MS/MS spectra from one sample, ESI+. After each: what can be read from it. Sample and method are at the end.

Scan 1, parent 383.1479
81.0707 [32]
91.0551 [45] "C7H7+"
95.0865 [46] "C7H11+"
105.0340 [759] "C7H5O+"
107.0859 [41] "C8H11+"
109.1016 [39]
147.0445 [78] "C9H7O2+"
185.1331 [38]
193.0508 [61] "C10H9O4+"
201.0917 [32]
205.0868 [47] "C12H13O3+"
221.0821 [52] "C12H13O4+"
235.0970 [37]
237.1141 [46] "C13H17O4+"
263.0917 [999] "C14H15O5+"
281.0810 [117] "C17H13O4+"
323.1295 [38]
335.1281 [91] "C21H19O4+ (loss of CH4O2)"
353.1389 [425] "C21H21O5+ (loss of CH2O)"
365.1399 [41] "C22H21O5+ (loss of H2O)"
365.2112 [62]
383.1446 [70]
Interpretation: Ion C22H23O6+, likely [M+H]+ of C22H22O6; structure open. (p = 0.95). Retention 344 s.
Possible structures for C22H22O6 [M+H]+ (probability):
COc1cc2c(c(OC)c1C(=O)C=C(O)c1ccccc1)C1OC1C(C)(C)O2 (in silico): 0.07
COc1cc(C(=O)C=C(O)c2ccccc2)c(OC)c2c1OC(C)(C)C1OC21 (in silico): 0.03
none of these: 0.90

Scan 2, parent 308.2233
85.1019 [118] "C6H13+"
89.0603 [115]
90.0559 [33]
93.0705 [51] "C7H9+"
95.0861 [271] "C7H11+"
97.1021 [35]
104.0712 [49] "C4H10NO2+"
107.0859 [64] "C8H11+"
109.1015 [281] "C8H13+"
121.1015 [167] "C9H13+"
123.1171 [70] "C9H15+"
133.0866 [40]
135.1170 [151] "C10H15+"
149.1335 [35]
151.0967 [146]
191.1796 [999] "C14H23+"
219.1743 [140] "C15H23O+ (loss of C3H7NO2)"
291.2542 [37]
308.2234 [61] "C18H30NO3+ precursor"
Interpretation: Ion formula C18H30NO3+; adduct and structure open. (p = 0.99). Retention 345 s.

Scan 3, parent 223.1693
81.0707 [15] "C6H9+"
83.0862 [16] "C6H11+"
93.0704 [19] "C7H9+"
95.0862 [29] "C7H11+"
107.0858 [39] "C8H11+"
109.1015 [24] "C8H13+"
113.0602 [158] "C6H9O2+"
121.1015 [41] "C9H13+"
123.0807 [14] "C8H11O+"
135.1171 [21] "C10H15+ (loss of C4H8O2)"
137.0600 [46] "C8H9O2+ (loss of C6H14)"
139.0756 [20] "C8H11O2+ (loss of C6H12)"
145.1016 [15] "C11H13+ (loss of C3H10O2)"
147.1168 [16] "C11H15+ (loss of C3H8O2)"
149.0235 [47]
149.0963 [19] "C10H13O+ (loss of C4H10O)"
151.0753 [22] "C9H11O2+ (loss of C5H12)"
152.0834 [183] "C9H12O2+•"
153.0916 [44] "C9H13O2+ (loss of C5H10)"
163.1124 [18] "C11H15O+ (loss of C3H8O)"
165.1280 [17] "C11H17O+ (loss of C3H6O)"
167.1066 [21] "C10H15O2+ (loss of C4H8)"
177.1639 [20] "C13H21+ (loss of CH2O2)"
181.1590 [14] "C12H21O+ (loss of C2H2O)"
187.1495 [17] "C14H19+ (loss of 2 H2O)"
205.1234 [14]
205.1587 [27] "C14H21O+ (loss of H2O)"
223.1695 [999] "C14H23O2+ precursor"
Interpretation: Ion formula C14H23O2+; adduct and structure open. (p = 1.00). Retention 347 s.

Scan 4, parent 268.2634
79.0551 [81] "C6H7+"
81.0707 [383] "C6H9+"
83.0861 [539] "C6H11+"
85.1019 [112] "C6H13+"
86.0605 [100] "C4H8NO+"
93.0703 [108] "C7H9+"
95.0863 [463] "C7H11+"
97.0654 [298] "C6H9O+"
97.1018 [664] "C7H13+"
100.0762 [169] "C5H10NO+"
107.0860 [202] "C8H11+"
109.1018 [220] "C8H13+"
111.0809 [265] "C7H11O+"
111.1173 [234] "C8H15+"
114.0917 [206] "C6H12NO+"
121.1017 [283] "C9H13+"
123.1176 [128] "C9H15+"
125.0963 [93] "C8H13O+"
128.1071 [158] "C7H14NO+"
135.1171 [391] "C10H15+"
139.1121 [124] "C9H15O+"
149.1326 [287]
156.1382 [85] "C9H18NO+"
163.1486 [194]
177.1629 [106]
233.2267 [516] "C17H29+ (loss of H2O + NH3)"
251.2365 [307] "C17H31O+ (loss of NH3)"
268.2633 [999] "C17H34NO+ precursor"
Interpretation: Ion formula C17H34NO+; adduct and structure open. (p = 1.00). Retention 347 s.

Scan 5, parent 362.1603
113.0238 [31]
160.0759 [64] "C10H10NO+"
175.0995 [31]
179.0707 [65] "C10H11O3+"
203.0943 [315] "C12H13NO2+•"
204.0660 [41] "C11H10NO3+"
212.0919 [200] "C10H14NO4+"
219.0896 [128] "C12H13NO3+•"
234.1127 [999] "C13H16NO3+"
250.1443 [102] "C14H20NO3+"
344.1488 [45] "C19H22NO5+ (loss of H2O)"
362.1606 [239] "C19H24NO6+ precursor"
Interpretation: Ion C19H24NO6+, likely [M+H]+ of C19H23NO6; structure open. (p = 0.86). Retention 353 s.

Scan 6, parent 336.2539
81.0706 [60] "C6H9+"
95.0496 [39]
95.0861 [352] "C7H11+"
97.1019 [41] "C7H13+"
100.0762 [37]
101.0603 [183] "C5H9O2+"
107.0859 [60] "C8H11+"
109.1016 [331] "C8H13+"
118.0867 [331] "C5H12NO2+"
121.1015 [159] "C9H13+"
123.1172 [97] "C9H15+"
130.0502 [79] "C5H8NO3+"
135.1171 [130] "C10H15+"
144.0654 [76] "C6H10NO3+"
191.1796 [999] "C14H23+"
201.1638 [34]
219.1745 [165] "C15H23O+"
336.2534 [541] "C20H34NO3+ precursor"
Interpretation: Ion formula C20H34NO3+; adduct and structure open. (p = 1.00). Retention 353 s.

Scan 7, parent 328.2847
81.0706 [405] "C6H9+"
83.0862 [116] "C6H11+"
93.0707 [239] "C7H9+"
95.0861 [782] "C7H11+"
97.1020 [225] "C7H13+"
107.0861 [247] "C8H11+"
109.1019 [187] "C8H13+"
111.1174 [179] "C8H15+"
121.1016 [348] "C9H13+"
123.0808 [427] "C8H11O+"
123.1170 [354] "C9H15+"
125.0966 [109] "C8H13O+"
133.1014 [130] "C10H13+"
135.1174 [235] "C10H15+"
139.1117 [100] "C9H15O+"
140.1069 [317] "C8H14NO+"
141.1277 [272] "C9H17O+"
149.1326 [110] "C11H17+"
153.1277 [214] "C10H17O+"
156.1389 [108] "C9H18NO+"
170.1186 [315] "C9H16NO2+"
172.1335 [865] "C9H18NO2+"
183.1385 [208] "C11H19O2+"
187.1340 [177] "C10H19O3+"
251.2373 [93] "C17H31O+ (loss of C2H7NO2)"
261.2210 [274] "C18H29O+ (loss of CH9NO2)"
279.2318 [999] "C18H31O2+ (loss of CH7NO)"
296.2592 [648] "C18H34NO2+ (loss of CH4O)"
Interpretation: Ion formula C19H38NO3+; adduct and structure open. (p = 1.00). Retention 354 s.

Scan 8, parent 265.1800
81.0706 [65] "C6H9+"
93.0707 [102] "C7H9+"
95.0862 [66] "C7H11+"
105.0703 [140] "C8H9+"
107.0860 [132] "C8H11+"
119.0858 [216] "C9H11+"
121.1017 [102] "C9H13+"
131.0859 [100] "C10H11+"
133.1014 [100] "C10H13+"
135.0809 [67] "C9H11O+"
135.1172 [86] "C10H15+"
145.1013 [272] "C11H13+"
147.1169 [430] "C11H15+"
149.0963 [226] "C10H13O+"
149.1330 [93] "C11H17+"
161.1329 [87] "C12H17+"
163.1120 [324] "C11H15O+"
163.1483 [115] "C12H19+"
173.1328 [343] "C13H17+ (loss of C3H8O3)"
177.0915 [102] "C11H13O2+ (loss of C5H12O)"
187.1482 [225] "C14H19+ (loss of C2H6O3)"
191.1067 [80] "C12H15O2+ (loss of C4H10O)"
191.1434 [726] "C13H19O+ (loss of C3H6O2)"
205.1589 [903] "C14H21O+ (loss of C2H4O2)"
215.1445 [99] "C15H19O+ (loss of CH6O2)"
233.1539 [999] "C15H21O2+ (loss of CH4O)"
247.1691 [157] "C16H23O2+ (loss of H2O)"
265.1829 [71] "C16H25O3+ precursor"
Interpretation: Ion C16H25O3+, likely [M+H]+ of C16H24O3; structure open. (p = 0.87). Retention 356 s.

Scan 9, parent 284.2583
81.0706 [999] "C6H9+"
83.0862 [446] "C6H11+"
93.0703 [192] "C7H9+"
95.0861 [723] "C7H11+"
97.1018 [500] "C7H13+"
107.0860 [124] "C8H11+"
109.1017 [544] "C8H13+"
111.0809 [105] "C7H11O+"
111.1172 [206] "C8H15+"
119.0858 [186] "C9H11+"
121.1015 [214] "C9H13+"
123.1171 [596] "C9H15+"
133.1015 [196] "C10H13+"
135.1170 [165] "C10H15+"
137.1327 [134] "C10H17+"
141.1275 [852] "C9H17O+"
147.1167 [195] "C11H15+"
149.1325 [169] "C11H17+"
151.1487 [109] "C11H19+"
161.1326 [168]
175.1484 [161]
221.2263 [165] "C16H29+ (loss of CH5NO2)"
231.2109 [567] "C17H27+ (loss of 2 H2O + NH3)"
239.2375 [118] "C16H31O+ (loss of CH3NO)"
243.1358 [667]
249.2213 [414] "C17H29O+ (loss of H2O + NH3)"
267.2318 [320] "C17H31O2+ (loss of NH3)"
284.2590 [235] "C17H34NO2+ precursor"
Interpretation: Ion formula C17H34NO2+; adduct and structure open. (p = 1.00). Retention 361 s.

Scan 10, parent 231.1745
105.0705 [54] "C8H9+"
107.0860 [67] "C8H11+"
109.0654 [71] "C7H9O+"
111.0809 [87] "C7H11O+"
119.0859 [53] "C9H11+"
121.1016 [49] "C9H13+"
123.0808 [45] "C8H11O+"
129.0703 [77] "C10H9+"
131.0859 [68] "C10H11+"
135.0805 [33]
142.0779 [200] "C11H10+•"
143.0856 [119] "C11H11+ (loss of C5H12O)"
145.1012 [83] "C11H13+ (loss of C5H10O)"
147.0810 [37]
156.0933 [32]
157.1014 [999] "C12H13+ (loss of C4H10O)"
159.1165 [41] "C12H15+ (loss of C4H8O)"
161.0962 [91] "C11H13O+ (loss of C5H10)"
171.1170 [85] "C13H15+ (loss of C3H8O)"
173.0963 [73] "C12H13O+ (loss of C4H10)"
173.1326 [34]
175.1120 [108] "C12H15O+ (loss of C4H8)"
188.1197 [96]
189.1278 [157] "C13H17O+ (loss of C3H6)"
199.1483 [225] "C15H19+ (loss of CH4O)"
231.1746 [512] "C16H23O+ precursor"
Interpretation: Ion formula C16H23O+; adduct and structure open. (p = 1.00). Retention 363 s.

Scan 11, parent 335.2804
83.0862 [64] "C6H11+"
85.1018 [210] "C6H13+"
89.0603 [999]
95.0861 [50] "C7H11+"
107.0707 [42] "C4H11O3+"
133.0862 [370]
177.1121 [54]
195.1230 [137] "C8H19O5+"
Interpretation: Ion C18H39O5+, likely [M+H]+ of C18H38O5; structure open. Likely class: Organooxygen compounds. (p = 0.98). Retention 368 s.
Possible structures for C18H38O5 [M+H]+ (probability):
2-[2-[2-(2-decoxyethoxy)ethoxy]ethoxy]ethanol, CCCCCCCCCCOCCOCCOCCOCCO: 0.30
2-[2-[2-[2-(3-methylnonoxy)ethoxy]ethoxy]ethoxy]ethanol, CCCCCCC(C)CCOCCOCCOCCOCCO: 0.07
2-[2-[2-[2-(8-methylnonoxy)ethoxy]ethoxy]ethoxy]ethanol, CC(C)CCCCCCCOCCOCCOCCOCCO: 0.06
2-[2-[2-[2-(7-methylnonoxy)ethoxy]ethoxy]ethoxy]ethanol, CCC(C)CCCCCCOCCOCCOCCOCCO: 0.03
none of these: 0.54

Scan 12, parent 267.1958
81.0706 [84] "C6H9+"
93.0706 [159] "C7H9+"
95.0861 [87] "C7H11+"
98.9847 [73]
105.0703 [94] "C8H9+"
107.0860 [153] "C8H11+"
109.1016 [88] "C8H13+"
119.0860 [163] "C9H11+"
121.1014 [102] "C9H13+"
125.0601 [61] "C7H9O2+"
133.1013 [154] "C10H13+"
135.1170 [124] "C10H15+"
137.0963 [82] "C9H13O+"
147.1170 [104] "C11H15+"
151.1119 [350] "C10H15O+"
163.1119 [290] "C11H15O+"
163.1487 [74] "C12H19+"
175.1484 [336] "C13H19+ (loss of C3H8O3)"
177.1280 [57] "C12H17O+ (loss of C4H10O2)"
179.1068 [646] "C11H15O2+ (loss of C5H12O)"
189.1638 [231] "C14H21+ (loss of C2H6O3)"
193.1590 [180] "C13H21O+ (loss of C3H6O2)"
207.1019 [95]
207.1742 [187] "C14H23O+ (loss of C2H4O2)"
217.1587 [182] "C15H21O+ (loss of CH6O2)"
235.0972 [59]
235.1695 [999] "C15H23O2+ (loss of CH4O)"
267.1964 [92] "C16H27O3+ precursor"
Interpretation: Ion C16H27O3+, likely [M+H]+ of C16H26O3; structure open. (p = 0.96). Retention 369 s.

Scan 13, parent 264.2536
85.1018 [368] "C6H13+"
89.0603 [994]
107.0708 [999] "C4H11O3+"
247.2269 [256] "C14H31O3+ (loss of NH3)"
Interpretation: Ion C14H34NO3+, likely [M+NH4]+ of C14H30O3; structure open. Likely class: Organooxygen compounds. (p = 0.98). Retention 370 s.
Possible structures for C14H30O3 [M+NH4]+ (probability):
2-(2-decoxyethoxy)ethanol, CCCCCCCCCCOCCOCCO: 0.30
2-[2-(8-methylnonoxy)ethoxy]ethanol, CC(C)CCCCCCCOCCOCCO: 0.07
none of these: 0.63

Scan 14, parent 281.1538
109.1016 [31]
133.0648 [34]
175.0755 [999] "C11H11O2+"
235.1120 [77] "C17H15O+ (loss of C2H6O)"
248.1195 [45]
263.1432 [856] "C19H19O+ (loss of H2O)"
281.1540 [435] "C19H21O2+ precursor"
Interpretation: Ion C19H21O2+, likely [M+H]+ of C19H20O2; structure open. (p = 0.84). Retention 371 s.

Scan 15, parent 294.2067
161.0963 [483] "C11H13O+"
165.0547 [238] "C9H9O3+"
175.1119 [103] "C12H15O+"
179.1068 [114] "C11H15O2+"
203.1069 [440]
221.1174 [999] "C13H17O3+ (loss of C4H11N)"
Interpretation: Ion formula C17H28NO3+; adduct and structure open. Likely class: Benzene and substituted derivatives. (p = 1.00). Retention 378 s.

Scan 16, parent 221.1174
90.9773 [64]
95.0861 [42] "C7H11+"
105.0702 [56] "C8H9+"
119.0859 [38]
123.0440 [44] "C7H7O2+ (loss of C6H10O)"
133.1018 [55] "C10H13+ (loss of C3H4O3)"
137.0596 [167] "C8H9O2+ (loss of C5H8O)"
147.0798 [30]
147.1171 [37]
151.0751 [40] "C9H11O2+ (loss of C4H6O)"
161.0963 [979] "C11H13O+ (loss of C2H4O2)"
165.0548 [999] "C9H9O3+ (loss of C4H8)"
175.1118 [207] "C12H15O+ (loss of CH2O2)"
179.1068 [814] "C11H15O2+ (loss of C2H2O)"
193.1221 [33]
203.1065 [195] "C13H15O2+ (loss of H2O)"
221.1174 [840] "C13H17O3+ precursor"
Interpretation: Ion formula C13H17O3+; adduct and structure open. (p = 1.00). Retention 379 s.

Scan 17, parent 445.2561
171.0056 [13]
185.1153 [110] "C8H18NaO3+"
189.0160 [55] "C8H6NaO4+"
191.9428 [12]
227.0809 [12]
254.0033 [13]
293.1954 [14] "C14H29O6+"
301.1413 [67] "C16H22NaO4+"
309.2797 [19] "C20H37O2+"
333.1312 [168] "C16H22NaO6+"
373.4393 [14]
392.2167 [14]
445.2560 [999] "C24H38NaO6+ precursor"
Interpretation: Ion C24H38NaO6+, likely [M+Na]+ of C24H38O6; structure open. (p = 0.97). Retention 384 s.

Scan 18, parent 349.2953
83.0863 [165] "C6H11+"
85.1019 [999] "C6H13+"
87.0446 [95] "C4H7O2+"
87.0814 [38]
89.0603 [978]
92.9486 [35]
97.1017 [77] "C7H13+"
99.1175 [89] "C7H15+"
103.0759 [42] "C5H11O2+"
117.0913 [58] "C6H13O2+"
129.0915 [33]
133.0862 [244]
141.1642 [56] "C10H21+"
185.1902 [68] "C12H25O+"
191.1291 [44] "C9H19O4+"
229.2161 [41] "C14H29O2+"
309.2499 [37]
309.2823 [64]
309.3117 [39]
Interpretation: Ion formula C19H41O5+; adduct and structure open. (p = 1.00). Retention 393 s.

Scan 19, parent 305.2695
83.0863 [84] "C6H11+"
85.1019 [369] "C6H13+"
87.0447 [120] "C4H7O2+"
89.0604 [999]
131.1068 [58] "C7H15O2+"
Interpretation: Ion C17H37O4+, likely [M+H]+ of C17H36O4; structure open. Likely class: Organooxygen compounds. (p = 0.99). Retention 394 s.
Possible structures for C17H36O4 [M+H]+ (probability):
CCCCCCCCCCOCCOCCOCC(C)O (in silico): 0.17
CCCCCCCCCCOCCOCCOCCCO (in silico): 0.03
none of these: 0.80

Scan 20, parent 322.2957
83.0862 [65] "C6H11+"
85.1019 [300] "C6H13+"
87.0447 [69] "C4H7O2+"
89.0604 [999]
131.1070 [104] "C7H15O2+"
147.1017 [59] "C7H15O3+"
229.2166 [102] "C14H29O2+ (loss of C3H11NO2)"
287.2587 [43] "C17H35O3+ (loss of H2O + NH3)"
305.2690 [71] "C17H37O4+ (loss of NH3)"
Interpretation: Ion C17H40NO4+, likely [M+NH4]+ of C17H36O4; structure open. (p = 0.99). Retention 395 s.
Possible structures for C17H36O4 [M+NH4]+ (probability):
CCCCCCCCCCOCCOCCOCC(C)O (in silico): 0.16
none of these: 0.84

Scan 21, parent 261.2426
85.1019 [999] "C6H13+"
87.0811 [125] "C5H11O+"
99.1175 [41] "C7H15+"
103.0759 [159] "C5H11O2+"
Interpretation: Ion C15H33O3+, likely [M+H]+ of C15H32O3; structure open. (p = 0.89). Retention 400 s.
Possible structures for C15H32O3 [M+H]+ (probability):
CCCCCCCCCCOCCOCC(C)O (in silico): 0.12
none of these: 0.88

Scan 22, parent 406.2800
111.0080 [52] "C5H3O3+"
129.0185 [999] "C5H5O4+"
139.0027 [36]
157.0134 [57] "C6H5O5+"
185.0811 [777] "C9H13O4+"
259.1542 [265] "C13H23O5+"
Interpretation: Ion C20H40NO7+, likely [M+NH4]+ of C20H36O7; structure open. Likely class: Carboxylic acids and derivatives. (p = 0.99). Retention 402 s.
Possible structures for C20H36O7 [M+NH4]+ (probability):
CCCCCCOC(=O)C(O)(CC(=O)OCCCC)CC(=O)OCCCC: 0.28
CCCCCCOC(=O)CC(O)(CC(=O)OCCCC)C(=O)OCCCC (in silico): 0.15
tributyl 2-ethoxypropane-1,2,3-tricarboxylate, CCCCOC(=O)CC(CC(=O)OCCCC)(OCC)C(=O)OCCCC: 0.04
none of these: 0.53

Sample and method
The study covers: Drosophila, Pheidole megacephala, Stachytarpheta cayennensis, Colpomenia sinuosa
Mass spectrometer: Q Exactive
Run details: extract: methanol (100%); latitude and longitude as deposited: 21.64 N, 158.06 W; method: C18 reverse phase, positive mode, Q Exactive; material: seawater dissolved organic matter
Data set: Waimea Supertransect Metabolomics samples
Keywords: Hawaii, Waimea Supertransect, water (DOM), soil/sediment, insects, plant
